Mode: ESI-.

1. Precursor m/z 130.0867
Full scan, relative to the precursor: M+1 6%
130.087	100	C6H12NO2- (precursor)
73.029	17	C3H5O2- (C3H7N lost)
59.014	3	C2H3O2- (C4H9N lost)
85.066	3	C5H9O- (CH3NO lost)
85.029	2	C4H5O2- (C2H7N lost)
72.993	2
87.045	2	C4H7O2- (C2H5N lost)
88.040	2	C3H6NO2- (C3H6 lost)
103.040	1
101.024	1
57.034	1	C3H5O- (C3H7NO lost)
71.013	1	C3H3O2- (C3H9N lost)
113.024	1
86.061	1
55.019	1
112.040	1
58.029	1
75.008	1
84.082	1
44.998	1
Call: Composition C6H12NO2-; not identified further. Likely class: Carboxylic acids and derivatives. (p = 1.00). It comes off at 0.1 min. Collision energy 30.

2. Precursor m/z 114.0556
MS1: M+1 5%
114.056	100	C5H8NO2- (precursor)
85.029	5	C4H5O2- (CH3N lost)
59.014	3	C2H3O2- (C3H5N lost)
71.050	2	C4H7O- (HNCO lost)
57.034	2	C3H5O- (C2H3NO lost)
71.014	1	C3H3O2- (C2H5N lost)
68.050	1	C4H6N- (CH2O2 lost)
41.998	1	CNO- (C4H8O lost)
69.034	1	C4H5O- (CH3NO lost)
86.025	1	C3H4NO2- (C2H4 lost)
43.019	1	C2H3O- (C3H5NO lost)
41.003	1	C2HO- (C3H7NO lost)
Call: Composition C5H8NO2-; not identified further. (p = 1.00). It comes off at 0.1 min. Collision energy 30.

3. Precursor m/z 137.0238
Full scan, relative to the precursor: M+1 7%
93.034	100	C6H5O- (CO2 lost)
137.024	93	C7H5O3- (precursor)
59.014	5
94.038	4
Call: Likely formula C7H6O3 ([M-H]-, ion C7H5O3-). (p = 0.99). It comes off at 0.1 min. Collision energy 30.
Ranked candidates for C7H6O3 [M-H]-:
4-Hydroxybenzoic acid, O=C(O)c1ccc(O)cc1: 0.24
Salicylic acid, O=C(O)c1ccccc1O: 0.15
3-oxocyclohexa-1,4-diene-1-carboxylic acid, O=C1C=CCC(C(=O)O)=C1: 0.03
other: 0.58

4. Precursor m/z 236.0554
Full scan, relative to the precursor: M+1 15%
164.071	100	C9H10NO2- (C2O3 lost)
59.014	53	C2H3O2- (C9H7NO3 lost)
147.044	22	C9H7O2- (C2H3NO3 lost)
61.988	13
194.981	9
154.012	8
165.075	6
94.925	5
91.055	5	C7H7- (C4H3NO5 lost)
192.065	5	C10H10NO3- (CO2 lost)
72.009	5	C2H2NO2- (C9H8O3 lost)
96.960	3
117.019	3
121.029	3
174.964	2
174.998	2
116.928	2
Call: Composition C11H10NO5-; not identified further. (p = 1.00). It comes off at 0.1 min. Collision energy 30.

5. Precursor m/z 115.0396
115.040	100	C5H7O3- (precursor)
71.050	58	C4H7O- (CO2 lost)
59.014	43	C2H3O2- (C3H4O lost)
71.014	21	C3H3O2- (C2H4O lost)
97.029	14	C5H5O2- (H2O lost)
87.045	11	C4H7O2- (CO lost)
43.019	10	C2H3O- (C3H4O2 lost)
68.050	8
41.998	8
74.024	7
87.009	6	C3H3O3- (C2H4 lost)
85.029	6	C4H5O2- (CH2O lost)
73.029	5	C3H5O2- (C2H2O lost)
41.003	5	C2HO- (C3H6O2 lost)
72.045	5
98.024	5
72.009	4
95.096	3
Call: Composition C5H7O3-; not identified further. Likely class: Fatty Acyls. (p = 1.00). It comes off at 0.1 min. Collision energy 30.

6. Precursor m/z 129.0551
129.055	100	C6H9O3- (precursor)
85.029	51	C4H5O2- (C2H4O lost)
57.034	46	C3H5O- (C3H4O2 lost)
55.019	43	C3H3O- (C3H6O2 lost)
73.029	26	C3H5O2- (C3H4O lost)
88.040	26
59.014	25	C2H3O2- (C4H6O lost)
101.024	20	C4H5O3- (C2H4 lost)
68.998	16	C3HO2- (C3H8O lost)
111.045	13	C6H7O2- (H2O lost)
111.009	13
85.066	11	C5H9O- (CO2 lost)
99.008	9	C4H3O3- (C2H6 lost)
89.024	9	C3H5O3- (C3H4 lost)
87.008	8	C3H3O3- (C3H6 lost)
41.998	8
72.993	8	C2HO3- (C4H8 lost)
84.081	8
83.050	8	C5H7O- (CH2O2 lost)
71.014	6	C3H3O2- (C3H6O lost)
44.998	6	CHO2- (C5H8O lost)
64.038	4
Call: Composition C6H9O3-; not identified further. (p = 1.00). It comes off at 0.2 min. Collision energy 30.

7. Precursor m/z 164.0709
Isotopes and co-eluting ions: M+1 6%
147.045	100	C9H7O2- (NH3 lost)
164.071	94	C9H10NO2- (precursor)
72.009	29	C2H2NO2- (C7H8 lost)
150.032	19
119.050	10	C8H7O- (CH3NO lost)
103.055	9	C8H7- (CH3NO2 lost)
59.014	8
148.048	5
91.055	4	C7H7- (C2H3NO2 lost)
72.993	4
121.029	4	C7H5O2- (C2H5N lost)
85.029	3
135.045	3
71.014	3
120.914	3
109.029	2
101.024	2
149.010	2
42.999	2
87.009	2
89.024	2
Call: Formula C9H11NO2, ion [M-H]-. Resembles Phenylalanine (NC(Cc1ccccc1)C(=O)O) but not peak for peak; possibly an isomer. Possibly an in-source product of scan 4. It comes off at 0.2 min. Collision energy 30.

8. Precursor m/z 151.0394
136.016	100	C7H4O3-•
151.040	59	C8H7O3- (precursor)
89.024	53
101.024	30	C4H5O3- (C4H2 lost)
71.014	27	C3H3O2- (C5H4O lost)
59.014	26	C2H3O2- (C6H4O lost)
119.035	8
123.045	7	C7H7O2- (CO lost)
73.029	7
107.050	5	C7H7O- (CO2 lost)
108.045	5
66.035	5
85.029	5	C4H5O2- (C4H2O lost)
106.973	4
108.021	4
131.035	3
90.027	3
137.019	3
96.989	2
133.050	2
92.027	2
149.045	2
Call: Likely formula C8H8O3 ([M-H]-, ion C8H7O3-). (p = 0.98). It comes off at 0.2 min. Collision energy 30.

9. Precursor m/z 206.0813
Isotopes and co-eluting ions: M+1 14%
164.071	100	C9H10NO2- (C2H2O lost)
206.081	51	C11H12NO3- (precursor)
58.030	36	C2H4NO- (C9H8O2 lost)
91.055	35	C7H7- (C4H5NO3 lost)
147.045	28	C9H7O2- (C2H5NO lost)
192.042	20
146.985	14
59.014	12	C2H3O2- (C9H9NO lost)
70.030	12	C3H4NO- (C8H8O2 lost)
148.967	8
149.045	8
162.925	7
61.988	7
145.989	6
165.075	6
177.019	5
164.895	5
162.946	4
163.000	4
146.972	4
163.077	3
85.029	3
Call: [M-H]- of C11H13NO3: N-acetylphenylalanine, CC(=O)NC(Cc1ccccc1)C(=O)O, or an isomer much like it. (p = 0.90). It comes off at 0.2 min. Collision energy 30.
Ranked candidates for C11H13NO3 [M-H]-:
N-acetylphenylalanine, CC(=O)NC(Cc1ccccc1)C(=O)O: 0.45
other: 0.55

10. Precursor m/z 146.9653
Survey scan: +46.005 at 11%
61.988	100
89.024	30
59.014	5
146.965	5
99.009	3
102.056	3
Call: No annotation. It comes off at 0.2 min. Collision energy 30.

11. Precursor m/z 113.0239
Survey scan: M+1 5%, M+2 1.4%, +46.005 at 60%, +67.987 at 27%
85.029	100	C4H5O2- (CO lost)
113.024	94	C5H5O3- (precursor)
57.034	43	C3H5O- (C2O2 lost)
69.034	18	C4H5O- (CO2 lost)
41.998	12
68.995	9
55.019	8	C3H3O- (C2H2O2 lost)
44.998	7	CHO2- (C4H4O lost)
83.013	6	C4H3O2- (CH2O lost)
59.014	5	C2H3O2- (C3H2O lost)
43.019	5	C2H3O- (C3H2O2 lost)
68.050	5
41.003	5	C2HO- (C3H4O2 lost)
95.013	4	C5H3O2- (H2O lost)
71.014	4	C3H3O2- (C2H2O lost)
84.021	4
86.032	3
41.014	3
86.025	3
40.019	2
51.024	2
72.009	2
Call: Composition C5H5O3-; not identified further. (p = 1.00). It comes off at 0.2 min. Collision energy 30.

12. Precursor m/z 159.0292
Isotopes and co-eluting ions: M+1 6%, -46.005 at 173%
159.029	100	C6H7O5- (precursor)
73.029	53	C3H5O2- (C3H2O3 lost)
129.019	39	C5H5O4- (CH2O lost)
99.008	33	C4H3O3- (C2H4O2 lost)
59.014	32	C2H3O2- (C4H4O3 lost)
101.024	28	C4H5O3- (C2H2O2 lost)
116.928	27
61.988	26
97.066	26
128.050	26
111.008	23	C5H3O3- (CH4O2 lost)
130.066	18
85.029	18	C4H5O2- (C2H2O3 lost)
114.949	15
87.009	15	C3H3O3- (C3H4O2 lost)
100.933	13
113.024	13	C5H5O3- (CH2O2 lost)
57.034	13	C3H5O- (C3H2O4 lost)
71.014	12	C3H3O2- (C3H4O3 lost)
113.097	12
121.029	12
116.939	11
Call: Composition C6H7O5-; not identified further. (p = 1.00). It comes off at 0.3 min. Collision energy 30.

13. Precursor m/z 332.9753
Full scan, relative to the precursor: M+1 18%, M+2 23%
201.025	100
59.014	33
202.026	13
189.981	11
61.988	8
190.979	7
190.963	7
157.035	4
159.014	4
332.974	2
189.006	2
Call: No confident match or formula. It comes off at 0.3 min. Collision energy 30.

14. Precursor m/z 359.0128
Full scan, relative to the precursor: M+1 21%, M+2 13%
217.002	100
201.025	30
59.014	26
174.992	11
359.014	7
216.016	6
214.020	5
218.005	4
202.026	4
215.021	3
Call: Unassigned. It comes off at 0.3 min. Collision energy 30.

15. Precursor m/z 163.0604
163.061	100	C6H11O5- (precursor)
89.024	89	C3H5O3- (C3H6O2 lost)
62.991	30
145.050	27	C6H9O4- (H2O lost)
143.034	23
71.014	21	C3H3O2- (C3H8O3 lost)
119.035	20	C4H7O4- (C2H4O lost)
85.029	20	C4H5O2- (C2H6O3 lost)
101.024	11	C4H5O3- (C2H6O2 lost)
59.014	11	C2H3O2- (C4H8O3 lost)
73.029	10	C3H5O2- (C3H6O3 lost)
100.040	9
43.019	8	C2H3O- (C4H8O4 lost)
109.029	8	C6H5O2- (3 H2O lost)
125.024	5
88.040	5
44.998	4	CHO2- (C5H10O3 lost)
127.039	4	C6H7O3- (2 H2O lost)
87.008	4
97.029	3
87.045	3
99.045	3
Call: Composition C6H11O5-; not identified further. (p = 1.00). It comes off at 0.4 min. Collision energy 30.

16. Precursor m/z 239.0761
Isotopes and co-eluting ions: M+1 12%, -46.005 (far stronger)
59.014	100	C2H3O2- (C6H12O6 lost)
148.967	82
179.055	77	C6H11O6- (C2H4O2 lost)
89.024	76	C3H5O3- (C5H10O5 lost)
164.038	43
165.040	32	C5H9O6- (C3H6O2 lost)
140.959	23
101.024	18	C4H5O3- (C4H10O5 lost)
71.013	17	C3H3O2- (C5H12O6 lost)
88.040	15
87.009	15	C3H3O3- (C5H12O5 lost)
161.044	13	C6H9O5- (C2H6O3 lost)
214.056	13
221.066	12	C8H13O7- (H2O lost)
239.076	12	C8H15O8- (precursor)
62.991	11
114.056	11
149.969	10
74.025	10
128.035	9
147.972	9
149.045	9	C5H9O5- (C3H6O3 lost)
Call: Composition C8H15O8-; not identified further. (p = 1.00). It comes off at 0.4 min. Collision energy 30.

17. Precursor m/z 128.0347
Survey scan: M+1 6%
128.035	100	C5H6NO3- (precursor)
55.019	2	C3H3O- (C2H3NO2 lost)
85.029	1	C4H5O2- (HNCO lost)
57.034	1	C3H5O- (C2HNO2 lost)
84.045	1	C4H6NO- (CO2 lost)
82.030	1	C4H4NO- (CH2O2 lost)
Call: Composition C5H6NO3-; not identified further. (p = 1.00). It comes off at 0.4 min. Collision energy 30.

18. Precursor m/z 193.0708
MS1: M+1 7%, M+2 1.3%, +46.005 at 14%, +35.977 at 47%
161.045	100	C6H9O5- (CH4O lost)
193.071	85	C7H13O6- (precursor)
101.024	61	C4H5O3- (C3H8O3 lost)
73.029	36	C3H5O2- (C4H8O4 lost)
85.029	36	C4H5O2- (C3H8O4 lost)
59.014	29	C2H3O2- (C5H10O4 lost)
87.008	25	C3H3O3- (C4H10O3 lost)
99.008	22	C4H3O3- (C3H10O3 lost)
125.024	17	C6H5O3- (CH8O3 lost)
141.019	16	C6H5O4- (CH8O2 lost)
71.014	16	C3H3O2- (C4H10O4 lost)
97.029	15	C5H5O2- (C2H8O4 lost)
113.024	12	C5H5O3- (C2H8O3 lost)
83.013	12	C4H3O2- (C3H10O4 lost)
155.034	11
44.998	8
69.034	7	C4H5O- (C3H8O5 lost)
175.061	6	C7H11O5- (H2O lost)
72.993	6	C2HO3- (C5H12O3 lost)
89.024	5
191.055	4
81.034	4	C5H5O- (C2H8O5 lost)
Call: Tentative: Quebrachitol (C7H14O6, [M-H]-), COC1C(O)C(O)C(O)C(O)C1O, or a close isomer. It comes off at 0.4 min. Collision energy 30.

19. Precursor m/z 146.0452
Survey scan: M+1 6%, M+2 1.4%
102.056	100	C4H8NO2- (CO2 lost)
146.045	68	C5H8NO4- (precursor)
128.035	54	C5H6NO3- (H2O lost)
74.024	19	C2H4NO2- (C3H4O2 lost)
116.035	13	C4H6NO3- (CH2O lost)
84.045	10	C4H6NO- (CH2O3 lost)
127.051	7
98.024	5	C4H4NO2- (CH4O2 lost)
72.045	4	C3H6NO- (C2H2O3 lost)
129.019	4
85.029	4
109.040	3
71.014	3
89.024	3
59.014	3
104.035	2
103.059	2
58.030	2
55.019	2
Call: Composition C5H8NO4-; not identified further. Likely class: Carboxylic acids and derivatives. (p = 1.00). It comes off at 0.4 min. Collision energy 30.

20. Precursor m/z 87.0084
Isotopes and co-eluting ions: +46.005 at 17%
87.008	100	C3H3O3- (precursor)
43.019	9	C2H3O- (CO2 lost)
41.003	3	C2HO- (CH2O2 lost)
59.013	1	C2H3O2- (CO lost)
Call: Composition C3H3O3-; not identified further. (p = 1.00). It comes off at 0.4 min. Collision energy 30.

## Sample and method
Organism or sample type: Medicago sativa (alfalfa silage)
MS platform: Thermo Orbitrap Exploris 120
This injection: material: alfalfa silage; treatment: no inoculation (water spray control); method: negative mode; chromatography: Reversed phase; Phenomenex Kinetex HILIC (50 x 2.1 mm, 2.6 μm); factor: No inoculation
Title: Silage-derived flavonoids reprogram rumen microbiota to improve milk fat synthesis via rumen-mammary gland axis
